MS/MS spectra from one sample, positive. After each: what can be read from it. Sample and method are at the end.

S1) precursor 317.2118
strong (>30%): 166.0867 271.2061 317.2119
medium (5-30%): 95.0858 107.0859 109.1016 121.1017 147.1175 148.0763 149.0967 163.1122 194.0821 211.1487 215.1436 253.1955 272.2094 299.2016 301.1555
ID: The ion is C20H29O3+. tR 357 s.
Fragment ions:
95.0858 C7H11+
107.0859 C8H11+
109.1016 C8H13+
121.1017 C9H13+
147.1175 C11H15+
149.0967 C10H13O+
163.1122 C11H15O+
211.1487 C16H19+
215.1436 C15H19O+
253.1955 C19H25+ (loss of CH2O2 + H2O)
271.2061 C19H27O+ (loss of CH2O2)
299.2016 C20H27O2+ (loss of H2O)
317.2119 C20H29O3+ precursor

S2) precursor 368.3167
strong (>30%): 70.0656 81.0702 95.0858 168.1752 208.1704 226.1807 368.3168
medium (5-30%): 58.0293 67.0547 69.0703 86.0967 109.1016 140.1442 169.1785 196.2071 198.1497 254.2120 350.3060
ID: Best ion formula, uncertain: C22H42NO3+. tR 358 s.
Fragment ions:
58.0293 C2H4NO+
67.0547 C5H7+
69.0703 C5H9+
70.0656 C4H8N+
81.0702 C6H9+
86.0967 C5H12N+
95.0858 C7H11+
109.1016 C8H13+
140.1442 C9H18N+
168.1752 C11H22N+
196.2071 C13H26N+
198.1497 C11H20NO2+
208.1704 C13H22NO+
226.1807 C13H24NO2+
254.2120 C15H28NO2+
350.3060 C22H40NO2+ (loss of H2O)
368.3168 C22H42NO3+ precursor

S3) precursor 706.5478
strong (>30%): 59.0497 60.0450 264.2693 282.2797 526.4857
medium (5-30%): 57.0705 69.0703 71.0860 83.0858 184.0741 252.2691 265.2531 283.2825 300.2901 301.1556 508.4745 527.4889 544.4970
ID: Ion C38H76NO10+, likely [M+H]+ of C38H75NO10; structure open. tR 362 s.
Fragment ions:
57.0705 C4H9+
59.0497 C3H7O+
60.0450 C2H6NO+
69.0703 C5H9+
71.0860 C5H11+
83.0858 C6H11+
184.0741 C9H12O4+•
252.2691 C17H34N+
264.2693 C18H34N+
265.2531 C18H33O+
282.2797 C18H36NO+
300.2901 C18H38NO2+
508.4745 C32H62NO3+
526.4857 C32H64NO4+
544.4970 C32H66NO5+

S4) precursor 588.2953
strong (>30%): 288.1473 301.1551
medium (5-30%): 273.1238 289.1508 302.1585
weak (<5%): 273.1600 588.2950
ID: Unassigned. tR 362 s.

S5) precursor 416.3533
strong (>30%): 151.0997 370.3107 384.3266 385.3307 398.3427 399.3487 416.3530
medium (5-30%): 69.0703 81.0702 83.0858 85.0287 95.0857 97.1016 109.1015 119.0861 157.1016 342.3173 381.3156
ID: Ion C27H46NO2+, likely [M+H]+ of C27H45NO2; structure open. tR 366 s.
Ranked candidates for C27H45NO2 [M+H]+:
CC(C)CCCC(C)C1CCC2C3CCC4CC(=NO)C5OC5C4(C)C3CCC12C (6%)
CC(C)CCCC(C)C1CCC2C3CC(=NO)C4=CC(O)CCC4(C)C3CCC12C (4%)
other (90%)
Fragment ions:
69.0703 C5H9+
81.0702 C6H9+
83.0858 C6H11+
85.0287 C4H5O2+
95.0857 C7H11+
97.1016 C7H13+
109.1015 C8H13+
119.0861 C9H11+
151.0997 C9H13NO+•
157.1016 C12H13+
342.3173 C24H40N+ (loss of C3H6O2)
370.3107 C25H40NO+ (loss of C2H6O)
381.3156 C27H41O+ (loss of H2O + NH3)
384.3266 C26H42NO+ (loss of CH4O)
398.3427 C27H44NO+ (loss of H2O)
416.3530 C27H46NO2+ precursor

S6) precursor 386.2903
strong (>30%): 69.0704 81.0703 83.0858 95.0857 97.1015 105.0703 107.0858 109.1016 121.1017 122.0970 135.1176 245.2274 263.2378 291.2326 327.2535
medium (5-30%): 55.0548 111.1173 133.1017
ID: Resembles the [M+CH3CN+H]+ spectrum of Nephromopsic acid (CCCCCCCCCCCCCC1OC(=O)C(C)C1C(=O)O, m/z 368.2795); the precursor differs by +H2O. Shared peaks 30, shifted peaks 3. That gives C21H40NO5+. The formula is firmer than the structure. tR 366 s.
Fragment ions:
55.0548 C4H7+
69.0704 C5H9+
81.0703 C6H9+
83.0858 C6H11+
95.0857 C7H11+
97.1015 C7H13+
105.0703 C8H9+
107.0858 C8H11+
109.1016 C8H13+
111.1173 C8H15+
121.1017 C9H13+
133.1017 C10H13+
135.1176 C10H15+
245.2274 C18H29+
263.2378 C18H31O+
291.2326 C19H31O2+ (loss of C2H9NO3)
327.2535 C19H35O4+ (loss of C2H5NO)

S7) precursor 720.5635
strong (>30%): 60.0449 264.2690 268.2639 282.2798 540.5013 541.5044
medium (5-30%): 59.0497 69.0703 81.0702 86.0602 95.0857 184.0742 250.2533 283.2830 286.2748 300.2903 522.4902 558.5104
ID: [M+H]+ of HexCer 33:0;O4, C39H77NO10. tR 370 s.
Fragment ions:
59.0497 C3H7O+
60.0449 C2H6NO+
69.0703 C5H9+
81.0702 C6H9+
86.0602 C4H8NO+
95.0857 C7H11+
184.0742 C9H12O4+•
250.2533 C17H32N+
264.2690 C18H34N+
268.2639 C17H34NO+
282.2798 C18H36NO+
286.2748 C17H36NO2+
300.2903 C18H38NO2+
522.4902 C33H64NO3+
540.5013 C33H66NO4+
558.5104 C33H68NO5+

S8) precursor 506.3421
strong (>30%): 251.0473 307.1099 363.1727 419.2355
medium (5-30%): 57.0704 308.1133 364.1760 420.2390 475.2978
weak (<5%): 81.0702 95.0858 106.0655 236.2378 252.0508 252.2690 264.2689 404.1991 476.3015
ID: Not annotated. tR 372 s.

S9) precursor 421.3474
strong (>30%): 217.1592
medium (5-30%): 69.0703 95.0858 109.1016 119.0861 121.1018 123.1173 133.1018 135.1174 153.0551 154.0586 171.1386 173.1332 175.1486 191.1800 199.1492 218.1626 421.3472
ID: The ion is C30H45O+. tR 377 s.
Fragment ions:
69.0703 C5H9+
95.0858 C7H11+
109.1016 C8H13+
119.0861 C9H11+
121.1018 C9H13+
123.1173 C9H15+
133.1018 C10H13+
135.1174 C10H15+
173.1332 C13H17+
175.1486 C13H19+
191.1800 C14H23+
199.1492 C15H19+
217.1592 C15H21O+
421.3472 C30H45O+ precursor

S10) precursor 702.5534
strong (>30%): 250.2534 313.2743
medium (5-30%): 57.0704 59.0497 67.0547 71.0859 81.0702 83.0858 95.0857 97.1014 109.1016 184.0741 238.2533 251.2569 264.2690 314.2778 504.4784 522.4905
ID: [M+H]+ of HexCer 33:1;O3, C39H75NO9. tR 378 s.
Fragment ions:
57.0704 C4H9+
59.0497 C3H7O+
67.0547 C5H7+
71.0859 C5H11+
81.0702 C6H9+
83.0858 C6H11+
95.0857 C7H11+
97.1014 C7H13+
109.1016 C8H13+
184.0741 C9H12O4+•
238.2533 C16H32N+
250.2534 C17H32N+
264.2690 C18H34N+
313.2743 C19H37O3+
504.4784 C33H62NO2+
522.4905 C33H64NO3+

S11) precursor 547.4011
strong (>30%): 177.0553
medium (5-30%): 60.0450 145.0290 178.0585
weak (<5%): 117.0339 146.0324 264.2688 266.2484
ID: The ion is C33H55O6+. tR 380 s.
Fragment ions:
145.0290 C9H5O2+
177.0553 C10H9O3+

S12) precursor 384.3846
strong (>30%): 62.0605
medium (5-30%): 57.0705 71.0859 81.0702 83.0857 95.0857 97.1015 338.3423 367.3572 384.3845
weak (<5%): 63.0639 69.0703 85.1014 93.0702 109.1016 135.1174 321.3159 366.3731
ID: [M+H]+ of NAE 22:0, C24H49NO2 (rule-based lipid annotation). Branching and the place of the chain on the backbone are not determined. tR 381 s.
Fragment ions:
57.0705 C4H9+
62.0605 C2H8NO+
69.0703 C5H9+
71.0859 C5H11+
81.0702 C6H9+
83.0857 C6H11+
95.0857 C7H11+
97.1015 C7H13+
109.1016 C8H13+
338.3423 C22H44NO+ (loss of C2H6O)
367.3572 C24H47O2+ (loss of NH3)
384.3845 C24H50NO2+ precursor

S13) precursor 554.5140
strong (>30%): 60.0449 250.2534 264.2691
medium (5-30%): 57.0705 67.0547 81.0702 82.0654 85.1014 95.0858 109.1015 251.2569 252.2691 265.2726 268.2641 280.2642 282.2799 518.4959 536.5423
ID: The ion is C34H68NO4+. tR 392 s.
Fragment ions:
57.0705 C4H9+
60.0449 C2H6NO+
67.0547 C5H7+
81.0702 C6H9+
82.0654 C5H8N+
85.1014 C6H13+
95.0858 C7H11+
109.1015 C8H13+
250.2534 C17H32N+
252.2691 C17H34N+
264.2691 C18H34N+
268.2641 C17H34NO+
280.2642 C18H34NO+
282.2799 C18H36NO+
518.4959 C34H64NO2+ (loss of 2 H2O)

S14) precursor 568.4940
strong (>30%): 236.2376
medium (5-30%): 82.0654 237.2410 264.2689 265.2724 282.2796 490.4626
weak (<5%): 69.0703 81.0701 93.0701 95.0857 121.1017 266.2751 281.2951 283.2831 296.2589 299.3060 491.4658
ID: Best ion formula, uncertain: C34H66NO5+. tR 399 s.
Fragment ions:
82.0654 C5H8N+
236.2376 C16H30N+
264.2689 C18H34N+
282.2796 C18H36NO+
490.4626 C32H60NO2+ (loss of C2H6O3)

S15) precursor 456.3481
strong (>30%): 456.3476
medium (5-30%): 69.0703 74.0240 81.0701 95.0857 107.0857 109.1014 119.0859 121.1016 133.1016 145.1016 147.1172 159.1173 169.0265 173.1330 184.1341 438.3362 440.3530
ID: The ion is C29H46NO3+. tR 401 s.
Fragment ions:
69.0703 C5H9+
74.0240 C2H4NO2+
81.0701 C6H9+
95.0857 C7H11+
107.0857 C8H11+
109.1014 C8H13+
119.0859 C9H11+
121.1016 C9H13+
133.1016 C10H13+
145.1016 C11H13+
147.1172 C11H15+
159.1173 C12H15+
173.1330 C13H17+
184.1341 C10H18NO2+
438.3362 C29H44NO2+ (loss of H2O)
456.3476 C29H46NO3+ precursor

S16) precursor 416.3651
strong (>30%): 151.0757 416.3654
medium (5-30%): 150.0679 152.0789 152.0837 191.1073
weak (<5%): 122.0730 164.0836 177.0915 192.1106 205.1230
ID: Unassigned. tR 402 s.

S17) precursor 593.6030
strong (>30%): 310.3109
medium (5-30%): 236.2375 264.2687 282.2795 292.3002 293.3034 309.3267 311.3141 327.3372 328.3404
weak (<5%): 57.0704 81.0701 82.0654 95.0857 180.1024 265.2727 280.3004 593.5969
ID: No confident match or formula. tR 415 s.

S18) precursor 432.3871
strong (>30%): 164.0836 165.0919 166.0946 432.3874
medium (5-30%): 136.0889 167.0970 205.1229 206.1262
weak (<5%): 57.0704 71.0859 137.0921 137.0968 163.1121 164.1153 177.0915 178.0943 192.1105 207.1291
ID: Unassigned. tR 417 s.

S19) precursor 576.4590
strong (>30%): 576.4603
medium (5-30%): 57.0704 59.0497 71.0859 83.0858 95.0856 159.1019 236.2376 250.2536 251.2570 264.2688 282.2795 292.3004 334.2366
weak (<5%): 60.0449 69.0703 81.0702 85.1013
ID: Ion C33H63NNaO5+, likely [M+Na]+ of C33H63NO5; structure open. tR 419 s.
Fragment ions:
57.0704 C4H9+
59.0497 C3H7O+
60.0449 C2H6NO+
69.0703 C5H9+
71.0859 C5H11+
81.0702 C6H9+
83.0858 C6H11+
85.1013 C6H13+
95.0856 C7H11+
159.1019 C8H15O3+
236.2376 C16H30N+
250.2536 C17H32N+
264.2688 C18H34N+
282.2795 C18H36NO+
292.3004 C20H38N+
334.2366 C18H33NNaO3+
576.4603 C33H63NNaO5+ precursor

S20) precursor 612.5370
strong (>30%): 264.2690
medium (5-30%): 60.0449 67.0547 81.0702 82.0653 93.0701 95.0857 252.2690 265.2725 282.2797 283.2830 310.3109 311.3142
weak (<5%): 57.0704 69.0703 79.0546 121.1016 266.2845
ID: C40H70NO3+ fits the precursor and fragments; [M+H]+ of C40H69NO3. Structure not assigned. tR 420 s.
Fragment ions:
60.0449 C2H6NO+
67.0547 C5H7+
69.0703 C5H9+
79.0546 C6H7+
81.0702 C6H9+
82.0653 C5H8N+
93.0701 C7H9+
95.0857 C7H11+
252.2690 C17H34N+
264.2690 C18H34N+
282.2797 C18H36NO+
310.3109 C20H40NO+

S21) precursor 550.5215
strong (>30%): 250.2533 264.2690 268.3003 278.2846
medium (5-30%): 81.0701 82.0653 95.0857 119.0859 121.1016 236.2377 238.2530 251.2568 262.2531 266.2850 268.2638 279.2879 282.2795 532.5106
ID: ceramide; Cer 35:2;O2; C35H67NO3; [M+H]+. Only the total of carbons and double bonds is known. tR 427 s.
Fragment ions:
81.0701 C6H9+
82.0653 C5H8N+
95.0857 C7H11+
119.0859 C9H11+
121.1016 C9H13+
236.2377 C16H30N+
238.2530 C16H32N+
250.2533 C17H32N+
262.2531 C18H32N+
264.2690 C18H34N+
266.2850 C18H36N+
268.2638 C17H34NO+
268.3003 C18H38N+
278.2846 C19H36N+
282.2795 C18H36NO+
532.5106 C35H66NO2+ (loss of H2O)

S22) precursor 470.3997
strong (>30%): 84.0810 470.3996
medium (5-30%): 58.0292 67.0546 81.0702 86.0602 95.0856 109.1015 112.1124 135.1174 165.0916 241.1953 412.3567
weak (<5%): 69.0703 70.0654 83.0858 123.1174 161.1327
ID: Best ion formula, uncertain: C31H52NO2+. tR 428 s.
Ranked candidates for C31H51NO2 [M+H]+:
CC(=O)OC1CCC2(C)C(CC=C3C2CCC2(C)C3CCC2C(C)CC2NCCC2C(C)C)C1 (in silico) (10%)
CCC(C(C)C)C1NC1C(C)C1CCC2C3CC=C4CC(OC(C)=O)CCC4(C)C3CCC12C (8%)
other (82%)
Fragment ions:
58.0292 C2H4NO+
67.0546 C5H7+
69.0703 C5H9+
81.0702 C6H9+
83.0858 C6H11+
84.0810 C5H10N+
86.0602 C4H8NO+
95.0856 C7H11+
109.1015 C8H13+
112.1124 C7H14N+
123.1174 C9H15+
135.1174 C10H15+
161.1327 C12H17+
165.0916 C10H13O2+
241.1953 C18H25+
470.3996 C31H52NO2+ precursor

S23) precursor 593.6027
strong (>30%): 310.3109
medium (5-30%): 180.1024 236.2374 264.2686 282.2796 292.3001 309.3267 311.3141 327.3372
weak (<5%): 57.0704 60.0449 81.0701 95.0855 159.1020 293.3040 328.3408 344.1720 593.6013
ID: Unassigned. tR 431 s.

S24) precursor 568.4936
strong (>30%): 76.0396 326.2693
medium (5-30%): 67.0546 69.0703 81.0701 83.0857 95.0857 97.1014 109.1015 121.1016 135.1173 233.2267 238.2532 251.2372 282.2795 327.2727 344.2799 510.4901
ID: The ion is C34H66NO5+. tR 433 s.
Fragment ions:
67.0546 C5H7+
69.0703 C5H9+
76.0396 C2H6NO2+
81.0701 C6H9+
83.0857 C6H11+
95.0857 C7H11+
97.1014 C7H13+
109.1015 C8H13+
121.1016 C9H13+
135.1173 C10H15+
233.2267 C17H29+
238.2532 C16H32N+
251.2372 C17H31O+
282.2795 C18H36NO+
326.2693 C19H36NO3+
344.2799 C19H38NO4+
510.4901 C32H64NO3+ (loss of C2H2O2)

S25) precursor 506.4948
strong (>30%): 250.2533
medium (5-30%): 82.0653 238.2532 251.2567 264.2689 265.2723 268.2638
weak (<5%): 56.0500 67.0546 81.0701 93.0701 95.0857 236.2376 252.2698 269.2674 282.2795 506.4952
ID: The ion is C33H64NO2+. tR 433 s.
Fragment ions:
82.0653 C5H8N+
238.2532 C16H32N+
250.2533 C17H32N+
264.2689 C18H34N+
268.2638 C17H34NO+
506.4952 C33H64NO2+ precursor

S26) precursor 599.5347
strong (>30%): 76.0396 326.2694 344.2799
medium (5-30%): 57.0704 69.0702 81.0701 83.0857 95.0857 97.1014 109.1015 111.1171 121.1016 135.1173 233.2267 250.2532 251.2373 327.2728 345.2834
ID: Ion C35H71N2O5+, likely [M+NH4]+ of C35H67NO5; structure open. Class: Carboxylic acids and derivatives. tR 434 s.
Ranked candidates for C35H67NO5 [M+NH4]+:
CC(C)CCCCCCCCCCCCC(=O)OC(CCCCCCCCCCCC(C)C)CC(=O)NCC(=O)O (in silico) (11%)
2-(9-hexadecanoyloxyheptadecanoylamino)acetic acid, CCCCCCCCCCCCCCCC(=O)OC(CCCCCCCC)CCCCCCCC(=O)NCC(=O)O (9%)
CCCCCCCCCCCCCCC(CC(=O)NCC(=O)O)OC(=O)CCCCCCCCCCCCC(C)C (3%)
other (77%)
Fragment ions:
57.0704 C4H9+
69.0702 C5H9+
76.0396 C2H6NO2+
81.0701 C6H9+
83.0857 C6H11+
95.0857 C7H11+
97.1014 C7H13+
109.1015 C8H13+
111.1171 C8H15+
121.1016 C9H13+
135.1173 C10H15+
233.2267 C17H29+
250.2532 C17H32N+
251.2373 C17H31O+
326.2694 C19H36NO3+
344.2799 C19H38NO4+

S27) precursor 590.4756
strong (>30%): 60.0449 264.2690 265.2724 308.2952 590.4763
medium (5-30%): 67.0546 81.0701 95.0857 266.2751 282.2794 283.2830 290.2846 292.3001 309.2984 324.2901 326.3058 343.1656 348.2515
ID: Ion C34H65NNaO5+, likely [M+Na]+ of C34H65NO5; structure open. Class: Carboxylic acids and derivatives. Another ion of the same compound would help confirm this. tR 435 s.
Fragment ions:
60.0449 C2H6NO+
67.0546 C5H7+
81.0701 C6H9+
95.0857 C7H11+
264.2690 C18H34N+
282.2794 C18H36NO+
290.2846 C20H36N+
292.3001 C20H38N+
308.2952 C20H38NO+
324.2901 C20H38NO2+
326.3058 C20H40NO2+
348.2515 C19H35NNaO3+
590.4763 C34H65NNaO5+ precursor

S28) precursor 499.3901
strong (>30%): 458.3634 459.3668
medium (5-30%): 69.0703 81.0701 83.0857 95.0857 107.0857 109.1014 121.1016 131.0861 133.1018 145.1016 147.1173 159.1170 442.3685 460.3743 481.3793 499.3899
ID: The ion is C31H51N2O3+. Another ion of the same compound would help confirm this. tR 441 s.
Fragment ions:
69.0703 C5H9+
81.0701 C6H9+
83.0857 C6H11+
95.0857 C7H11+
107.0857 C8H11+
109.1014 C8H13+
121.1016 C9H13+
131.0861 C10H11+
133.1018 C10H13+
145.1016 C11H13+
147.1173 C11H15+
159.1170 C12H15+
442.3685 C29H48NO2+ (loss of C2H3NO)
458.3634 C29H48NO3+ (loss of C2H3N)
481.3793 C31H49N2O2+ (loss of H2O)
499.3899 C31H51N2O3+ precursor

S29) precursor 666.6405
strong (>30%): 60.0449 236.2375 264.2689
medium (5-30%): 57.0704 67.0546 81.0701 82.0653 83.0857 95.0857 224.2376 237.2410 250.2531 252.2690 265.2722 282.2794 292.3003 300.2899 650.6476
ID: The ion is C42H84NO4+. tR 451 s.
Fragment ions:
57.0704 C4H9+
60.0449 C2H6NO+
67.0546 C5H7+
81.0701 C6H9+
82.0653 C5H8N+
83.0857 C6H11+
95.0857 C7H11+
224.2376 C15H30N+
236.2375 C16H30N+
250.2531 C17H32N+
252.2690 C17H34N+
264.2689 C18H34N+
282.2794 C18H36NO+
292.3003 C20H38N+
300.2899 C18H38NO2+

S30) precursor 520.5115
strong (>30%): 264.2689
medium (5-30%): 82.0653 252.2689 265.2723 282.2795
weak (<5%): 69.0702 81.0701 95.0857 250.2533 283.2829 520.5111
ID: The ion is C34H66NO2+. tR 451 s.
Fragment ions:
82.0653 C5H8N+
250.2533 C17H32N+
252.2689 C17H34N+
264.2689 C18H34N+
282.2795 C18H36NO+
520.5111 C34H66NO2+ precursor

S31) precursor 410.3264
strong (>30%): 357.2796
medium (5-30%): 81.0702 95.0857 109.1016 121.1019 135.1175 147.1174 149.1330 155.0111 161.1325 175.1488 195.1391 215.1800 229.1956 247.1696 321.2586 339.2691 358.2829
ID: Ion C24H44NO4+, likely [M+NH4]+ of C24H40O4; structure open. tR 479 s.
Ranked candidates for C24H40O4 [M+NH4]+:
Deoxycholic acid, CC(CCC(=O)O)C1CCC2C3CCC4CC(O)CCC4(C)C3CC(O)C12C (26%)
Hyodeoxycholic acid, CC(CCC(=O)O)C1CCC2C3CC(O)C4CC(O)CCC4(C)C3CCC12C (10%)
CC(CCC(=O)O)C1CCC2C3CCC4CC(O)CCC4(C)C3C(O)CC12C (9%)
CC(CCC(=O)O)C1CCC2C3CCC4CCC(O)C(O)C4(C)C3CCC12C (9%)
ChenoDeoxyCholic acid, CC(CCC(=O)O)C1CCC2C3C(O)CC4CC(O)CCC4(C)C3CCC12C (8%)
other (38%)
Fragment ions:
81.0702 C6H9+
95.0857 C7H11+
109.1016 C8H13+
121.1019 C9H13+
135.1175 C10H15+
147.1174 C11H15+
149.1330 C11H17+
161.1325 C12H17+
175.1488 C13H19+
195.1391 C12H19O2+
215.1800 C16H23+
321.2586 C24H33+ (loss of H11NO4)
339.2691 C24H35O+ (loss of H9NO3)
357.2796 C24H37O2+ (loss of 2 H2O + NH3)

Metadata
Organism or sample type: Mus musculus
Instrument: Q-Exactive
Material: feces
Study: assorted dataset
Keywords: hypoxia atherosclerosis sleep apnea
